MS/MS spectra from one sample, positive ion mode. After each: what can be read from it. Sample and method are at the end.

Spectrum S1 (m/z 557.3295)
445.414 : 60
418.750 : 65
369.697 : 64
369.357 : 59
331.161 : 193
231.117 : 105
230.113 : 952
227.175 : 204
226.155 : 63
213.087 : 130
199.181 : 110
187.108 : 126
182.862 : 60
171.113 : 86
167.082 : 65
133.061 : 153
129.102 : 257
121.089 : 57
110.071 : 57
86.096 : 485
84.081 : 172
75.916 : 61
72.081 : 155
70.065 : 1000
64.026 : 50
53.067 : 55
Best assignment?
C25H45N6O8+; most likely C25H44N6O8 as [M+H]+. No structure assigned. tR 2.1 min.
Annotated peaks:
  70.065 C4H8N+
  72.081 C4H10N+
  84.081 C5H10N+
  86.096 C5H12N+
  110.071 C5H8N3+
  129.102 C6H13N2O+
  133.061 C4H9N2O3+
  167.082 C8H11N2O2+
  171.113 C8H15N2O2+
  187.108 C8H15N2O3+
  199.181 C11H23N2O+
  213.087 C9H13N2O4+
  226.155 C11H20N3O2+
  227.175 C12H23N2O2+
  230.113 C9H16N3O4+
  331.161 C13H23N4O6+

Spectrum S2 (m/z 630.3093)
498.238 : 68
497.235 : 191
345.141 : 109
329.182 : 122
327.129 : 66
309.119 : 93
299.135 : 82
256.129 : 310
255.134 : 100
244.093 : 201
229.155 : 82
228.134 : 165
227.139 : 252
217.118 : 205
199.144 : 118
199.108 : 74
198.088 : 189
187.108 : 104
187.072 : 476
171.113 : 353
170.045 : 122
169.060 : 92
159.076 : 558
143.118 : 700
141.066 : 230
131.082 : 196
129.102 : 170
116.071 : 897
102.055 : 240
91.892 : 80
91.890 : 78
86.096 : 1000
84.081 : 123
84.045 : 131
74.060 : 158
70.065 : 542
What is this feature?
C26H44N7O11+; most likely C26H43N7O11 as [M+H]+. No structure assigned. tR 2.2 min.
Annotated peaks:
  70.065 C4H8N+
  74.060 C3H8NO+
  84.045 C4H6NO+
  84.081 C5H10N+
  86.096 C5H12N+
  102.055 C4H8NO2+
  116.071 C5H10NO2+
  129.102 C6H13N2O+
  131.082 C5H11N2O2+
  141.066 C6H9N2O2+
  143.118 C7H15N2O+
  159.076 C6H11N2O3+
  169.060 C7H9N2O3+
  170.045 C7H8NO4+
  171.113 C8H15N2O2+
  187.072 C7H11N2O4+
  187.108 C8H15N2O3+
  198.088 C8H12N3O3+
  199.108 C9H15N2O3+
  199.144 C10H19N2O2+
  217.118 C9H17N2O4+
  227.139 C11H19N2O3+
  228.134 C10H18N3O3+
  229.155 C11H21N2O3+
  244.093 C9H14N3O5+
  255.134 C12H19N2O4+
  256.129 C11H18N3O4+
  299.135 C12H19N4O5+
  309.119 C13H17N4O5+
  329.182 C14H25N4O5+
  345.141 C13H21N4O7+
  497.235 C21H33N6O8+

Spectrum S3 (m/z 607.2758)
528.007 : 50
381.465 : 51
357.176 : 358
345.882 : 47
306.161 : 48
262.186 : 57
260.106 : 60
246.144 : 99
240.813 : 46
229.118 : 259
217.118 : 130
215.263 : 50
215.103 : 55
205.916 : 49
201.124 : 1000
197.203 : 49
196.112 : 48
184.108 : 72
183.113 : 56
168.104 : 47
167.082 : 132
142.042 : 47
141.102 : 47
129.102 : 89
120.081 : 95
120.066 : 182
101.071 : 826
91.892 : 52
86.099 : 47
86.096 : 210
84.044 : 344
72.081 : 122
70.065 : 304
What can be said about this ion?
C24H43N6O10S+; most likely C24H42N6O10S as [M+H]+. No structure assigned. tR 2.2 min.
Annotated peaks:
  70.065 C4H8N+
  72.081 C4H10N+
  84.044 C4H6NO+
  86.096 C5H12N+
  101.071 C4H9N2O+
  120.066 C4H10NO3+
  120.081 C8H10N+
  129.102 C6H13N2O+
  141.102 C7H13N2O+
  167.082 C8H11N2O2+
  183.113 C9H15N2O2+
  184.108 C8H14N3O2+
  201.124 C9H17N2O3+
  217.118 C9H17N2O4+
  229.118 C10H17N2O4+
  246.144 C10H20N3O4+
  306.161 C19H20N3O+

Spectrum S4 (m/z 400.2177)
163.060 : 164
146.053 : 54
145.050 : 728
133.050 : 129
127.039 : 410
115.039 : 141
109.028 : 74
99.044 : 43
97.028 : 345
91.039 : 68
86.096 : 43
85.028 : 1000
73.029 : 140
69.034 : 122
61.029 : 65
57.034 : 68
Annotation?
C16H34NO10+; most likely C16H30O10 as [M+NH4]+. No structure assigned. Class: Fatty Acyls. tR 2.3 min.
Annotated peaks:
  57.034 C3H5O+
  61.029 C2H5O2+
  69.034 C4H5O+
  73.029 C3H5O2+
  85.028 C4H5O2+
  91.039 C3H7O3+
  97.028 C5H5O2+
  99.044 C5H7O2+
  109.028 C6H5O2+
  115.039 C5H7O3+
  127.039 C6H7O3+
  133.050 C5H9O4+
  145.050 C6H9O4+
  163.060 C6H11O5+
Chance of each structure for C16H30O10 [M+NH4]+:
  CC(C)CCOC1OC(COC2OCC(O)C(O)C2O)C(O)C(O)C1O, p=0.10
  CCCCCOC1OC(COC2OCC(O)C(O)C2O)C(O)C(O)C1O (in silico), p=0.08
  other, p=0.82

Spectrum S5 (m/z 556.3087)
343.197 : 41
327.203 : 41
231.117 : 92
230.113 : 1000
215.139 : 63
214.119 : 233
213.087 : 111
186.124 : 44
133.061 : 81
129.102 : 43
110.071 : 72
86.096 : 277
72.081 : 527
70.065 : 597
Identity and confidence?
C24H42N7O8+; most likely C24H41N7O8 as [M+H]+. No structure assigned. tR 2.3 min.
Annotated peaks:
  70.065 C4H8N+
  72.081 C4H10N+
  86.096 C5H12N+
  110.071 C5H8N3+
  129.102 C6H13N2O+
  133.061 C4H9N2O3+
  186.124 C8H16N3O2+
  213.087 C9H13N2O4+
  214.119 C9H16N3O3+
  215.139 C10H19N2O3+
  230.113 C9H16N3O4+
  327.203 C15H27N4O4+
  343.197 C15H27N4O5+

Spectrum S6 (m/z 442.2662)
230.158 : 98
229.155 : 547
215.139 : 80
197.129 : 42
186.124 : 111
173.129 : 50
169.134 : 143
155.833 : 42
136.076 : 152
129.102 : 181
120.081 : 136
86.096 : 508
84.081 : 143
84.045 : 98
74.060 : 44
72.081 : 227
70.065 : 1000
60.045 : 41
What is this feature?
C20H36N5O6+; most likely C20H35N5O6 as [M+H]+. No structure assigned. tR 2.5 min.
Annotated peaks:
  60.045 C2H6NO+
  70.065 C4H8N+
  72.081 C4H10N+
  74.060 C3H8NO+
  84.045 C4H6NO+
  84.081 C5H10N+
  86.096 C5H12N+
  120.081 C8H10N+
  129.102 C6H13N2O+
  136.076 C8H10NO+
  169.134 C9H17N2O+
  173.129 C8H17N2O2+
  186.124 C8H16N3O2+
  197.129 C10H17N2O2+
  215.139 C10H19N2O3+
  229.155 C11H21N2O3+
Chance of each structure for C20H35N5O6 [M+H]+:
  CCC(C)C(NC(=O)C1CCCN1C(=O)C(NC(=O)C(N)CC(N)=O)C(C)C)C(=O)O (in silico), p=0.10
  CC(C)CC(NC(=O)C1CCCN1C(=O)C(NC(=O)C(N)CC(N)=O)C(C)C)C(=O)O (in silico), p=0.05
  other, p=0.85

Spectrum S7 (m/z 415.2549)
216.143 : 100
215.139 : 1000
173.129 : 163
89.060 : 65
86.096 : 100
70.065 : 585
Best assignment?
C19H35N4O6+; most likely C19H34N4O6 as [M+H]+. No structure assigned. tR 2.5 min.
Annotated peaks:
  70.065 C4H8N+
  86.096 C5H12N+
  89.060 C4H9O2+
  173.129 C8H17N2O2+
  215.139 C10H19N2O3+
Chance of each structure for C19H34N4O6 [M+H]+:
  CCC(C)C(NC(=O)C(N)CO)C(=O)N1CCCC1C(=O)NC(C(=O)O)C(C)C (in silico), p=0.08
  CC(C)CC(NC(=O)C(N)CO)C(=O)N1CCCC1C(=O)NC(C(=O)O)C(C)C (in silico), p=0.04
  other, p=0.88

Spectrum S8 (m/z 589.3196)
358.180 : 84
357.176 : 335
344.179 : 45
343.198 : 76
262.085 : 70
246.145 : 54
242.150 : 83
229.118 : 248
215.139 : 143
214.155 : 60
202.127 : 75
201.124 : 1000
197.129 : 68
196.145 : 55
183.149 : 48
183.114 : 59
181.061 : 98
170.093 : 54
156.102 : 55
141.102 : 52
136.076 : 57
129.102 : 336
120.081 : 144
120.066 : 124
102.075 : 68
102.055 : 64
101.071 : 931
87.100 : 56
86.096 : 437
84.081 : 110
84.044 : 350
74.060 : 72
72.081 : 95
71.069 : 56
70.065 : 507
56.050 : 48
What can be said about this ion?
C25H45N6O10+; most likely C25H44N6O10 as [M+H]+. No structure assigned. tR 2.5 min.
Annotated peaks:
  56.050 C3H6N+
  70.065 C4H8N+
  72.081 C4H10N+
  74.060 C3H8NO+
  84.044 C4H6NO+
  84.081 C5H10N+
  86.096 C5H12N+
  101.071 C4H9N2O+
  102.055 C4H8NO2+
  120.066 C4H10NO3+
  120.081 C8H10N+
  129.102 C6H13N2O+
  136.076 C8H10NO+
  141.102 C7H13N2O+
  156.102 C8H14NO2+
  170.093 C7H12N3O2+
  181.061 C8H9N2O3+
  183.114 C9H15N2O2+
  183.149 C10H19N2O+
  196.145 C10H18N3O+
  197.129 C10H17N2O2+
  201.124 C9H17N2O3+
  214.155 C10H20N3O2+
  215.139 C10H19N2O3+
  229.118 C10H17N2O4+
  242.150 C11H20N3O3+
  246.145 C10H20N3O4+
  262.085 C17H12NO2+
  343.198 C15H27N4O5+

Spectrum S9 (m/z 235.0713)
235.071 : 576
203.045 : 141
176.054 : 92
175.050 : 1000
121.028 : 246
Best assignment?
C11H11N2O4+; most likely C11H10N2O4 as [M+H]+. No structure assigned. tR 2.6 min.
Annotated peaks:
  121.028 C7H5O2+
  175.050 C9H7N2O2+ (C2H4O2 lost)
  203.045 C10H7N2O3+ (CH4O lost)
  235.071 precursor

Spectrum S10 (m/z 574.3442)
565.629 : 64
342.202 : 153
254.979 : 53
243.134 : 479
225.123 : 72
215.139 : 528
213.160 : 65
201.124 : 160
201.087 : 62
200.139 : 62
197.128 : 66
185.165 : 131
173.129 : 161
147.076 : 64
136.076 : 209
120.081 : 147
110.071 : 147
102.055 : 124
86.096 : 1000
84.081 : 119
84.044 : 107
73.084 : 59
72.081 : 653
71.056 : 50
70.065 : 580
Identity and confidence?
C26H48N5O9+; most likely C26H47N5O9 as [M+H]+. No structure assigned. tR 2.6 min.
Annotated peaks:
  70.065 C4H8N+
  72.081 C4H10N+
  84.044 C4H6NO+
  84.081 C5H10N+
  86.096 C5H12N+
  102.055 C4H8NO2+
  110.071 C5H8N3+
  120.081 C8H10N+
  136.076 C8H10NO+
  147.076 C5H11N2O3+
  173.129 C8H17N2O2+
  185.165 C10H21N2O+
  197.128 C10H17N2O2+
  200.139 C9H18N3O2+
  201.087 C8H13N2O4+
  201.124 C9H17N2O3+
  213.160 C11H21N2O2+
  215.139 C10H19N2O3+
  225.123 C11H17N2O3+
  243.134 C11H19N2O4+
  342.202 C16H28N3O5+

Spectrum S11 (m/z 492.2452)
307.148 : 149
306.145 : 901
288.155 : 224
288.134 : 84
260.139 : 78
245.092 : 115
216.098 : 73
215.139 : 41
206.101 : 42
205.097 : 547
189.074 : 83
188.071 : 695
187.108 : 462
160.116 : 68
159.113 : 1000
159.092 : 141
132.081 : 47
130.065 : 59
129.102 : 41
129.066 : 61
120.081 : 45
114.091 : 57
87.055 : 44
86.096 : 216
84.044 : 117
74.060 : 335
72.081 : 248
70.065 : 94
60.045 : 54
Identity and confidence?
C23H34N5O7+; most likely C23H33N5O7 as [M+H]+. No structure assigned. tR 2.7 min.
Annotated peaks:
  60.045 C2H6NO+
  70.065 C4H8N+
  72.081 C4H10N+
  74.060 C3H8NO+
  84.044 C4H6NO+
  86.096 C5H12N+
  87.055 C3H7N2O+
  114.091 C6H12NO+
  120.081 C8H10N+
  129.066 C5H9N2O2+
  129.102 C6H13N2O+
  130.065 C9H8N+
  132.081 C9H10N+
  159.092 C10H11N2+
  159.113 C7H15N2O2+
  187.108 C8H15N2O3+
  188.071 C11H10NO2+
  205.097 C11H13N2O2+
  215.139 C10H19N2O3+
  216.098 C8H14N3O4+
  245.092 C13H13N2O3+
  260.139 C14H18N3O2+
  288.134 C15H18N3O3+
  288.155 C12H22N3O5+
  306.145 C15H20N3O4+
Chance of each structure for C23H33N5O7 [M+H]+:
  CC(C)C(NC(=O)C(N)CO)C(=O)NC(C(=O)NC(Cc1c[nH]c2ccccc12)C(=O)O)C(C)O (in silico), p=0.21
  other, p=0.79

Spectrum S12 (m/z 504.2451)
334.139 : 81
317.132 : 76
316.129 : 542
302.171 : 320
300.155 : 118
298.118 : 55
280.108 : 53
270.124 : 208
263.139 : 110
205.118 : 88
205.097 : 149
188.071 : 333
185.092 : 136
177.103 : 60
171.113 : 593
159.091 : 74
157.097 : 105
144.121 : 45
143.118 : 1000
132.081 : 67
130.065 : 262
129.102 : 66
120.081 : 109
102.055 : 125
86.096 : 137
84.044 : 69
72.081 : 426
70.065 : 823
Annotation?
C24H34N5O7+; most likely C24H33N5O7 as [M+H]+. No structure assigned. tR 2.7 min.
Annotated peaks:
  70.065 C4H8N+
  72.081 C4H10N+
  84.044 C4H6NO+
  86.096 C5H12N+
  102.055 C4H8NO2+
  120.081 C8H10N+
  129.102 C6H13N2O+
  130.065 C9H8N+
  132.081 C9H10N+
  143.118 C7H15N2O+
  157.097 C7H13N2O2+
  159.091 C10H11N2+
  171.113 C8H15N2O2+
  177.103 C10H13N2O+
  185.092 C8H13N2O3+
  188.071 C11H10NO2+
  205.097 C11H13N2O2+
  205.118 C8H17N2O4+
  263.139 C14H19N2O3+
  270.124 C15H16N3O2+
  280.108 C16H14N3O2+
  298.118 C16H16N3O3+
  300.155 C13H22N3O5+
  302.171 C13H24N3O5+
  316.129 C16H18N3O4+
  334.139 C16H20N3O5+
Chance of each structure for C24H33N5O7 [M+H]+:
  CC(C)CC(NC(=O)CN)C(=O)NC(CCC(=O)O)C(=O)NC(Cc1c[nH]c2ccccc12)C(=O)O (in silico), p=0.06
  CCC(C)C(NC(=O)CN)C(=O)NC(CCC(=O)O)C(=O)NC(Cc1c[nH]c2ccccc12)C(=O)O (in silico), p=0.04
  other, p=0.90

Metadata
Organism: Homo sapiens
Instrument: Q Exactive
Preparation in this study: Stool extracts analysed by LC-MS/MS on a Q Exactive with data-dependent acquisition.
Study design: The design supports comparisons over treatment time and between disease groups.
Time: week 0
Material: feces
Clinical group: Crohn's disease
Project: Untargeted Metabolomics Samples UCSD
